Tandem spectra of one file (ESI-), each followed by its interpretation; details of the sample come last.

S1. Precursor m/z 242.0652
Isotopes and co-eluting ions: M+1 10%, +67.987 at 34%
strong (>30%): 102.0563 [C4H8NO2- loss of C4H5NaO4] 174.0776 [C7H12NO4- loss of CHNaO2]
medium (5-30%): 75.0092 [C2H3O3- loss of C6H10NNaO3] 83.8932 120.0613 121.9099 130.0876 [C6H12NO2- loss of C2HNaO4] 170.0441 [C5H9NNaO4- loss of C3H4O2] 184.0607
Result: C8H13NNaO6-; most likely C7H13NO4 as [M-H+HCOONa]-. No structure assigned. Likely class: Carboxylic acids and derivatives. Another ion of the same compound would help confirm this. tR 20.6 min. CE 37.

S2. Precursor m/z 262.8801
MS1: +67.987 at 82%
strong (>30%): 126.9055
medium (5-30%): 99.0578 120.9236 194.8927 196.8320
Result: Unassigned. tR 20.4 min. CE 37.

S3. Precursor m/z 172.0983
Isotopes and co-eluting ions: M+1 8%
strong (>30%): 102.0563 [C4H8NO2- loss of C4H6O]
weak (<5%): 75.0090 [C2H3O3- loss of C6H11N] 116.0722
Result: C8H14NO3-; most likely C8H15NO3 as [M-H]-. No structure assigned. Likely class: Carboxylic acids and derivatives. tR 20.5 min. CE 37.

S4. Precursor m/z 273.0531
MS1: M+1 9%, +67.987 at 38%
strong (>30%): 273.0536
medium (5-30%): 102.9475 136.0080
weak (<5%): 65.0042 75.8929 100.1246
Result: Unassigned. tR 20.4 min. CE 37.

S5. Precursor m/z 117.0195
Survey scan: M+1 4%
strong (>30%): 73.0296 [C3H5O2- loss of CO2]
medium (5-30%): 70.8897 74.0791 117.0199 [precursor]
Result: C4H5O4-; most likely C4H6O4 as [M-H]-. No structure assigned. tR 20.5 min. CE 37.
Chance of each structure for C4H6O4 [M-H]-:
Succinic acid, O=C(O)CCC(=O)O (0.37)
2-(2-hydroxyoxiran-2-yl)acetic acid, O=C(O)CC1(O)CO1 (0.07)
CC(O)C(=O)C(=O)O (0.05)
something else (0.51)

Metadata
Source: Mus musculus
Acquired on: Thermo Q Exactive Plus Orbitrap
Preparation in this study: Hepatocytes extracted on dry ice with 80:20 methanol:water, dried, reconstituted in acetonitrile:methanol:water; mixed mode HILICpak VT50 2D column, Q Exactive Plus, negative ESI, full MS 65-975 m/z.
Time: 60 min after glutamine
Treatment: 5 mM glutamine resupply after glutamine-free medium
Material: primary hepatocytes
Genotype: GLS2 knockout
This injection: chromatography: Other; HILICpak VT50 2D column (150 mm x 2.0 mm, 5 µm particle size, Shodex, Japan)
Dataset: GLS2KO vs WT mouse hepatocytes
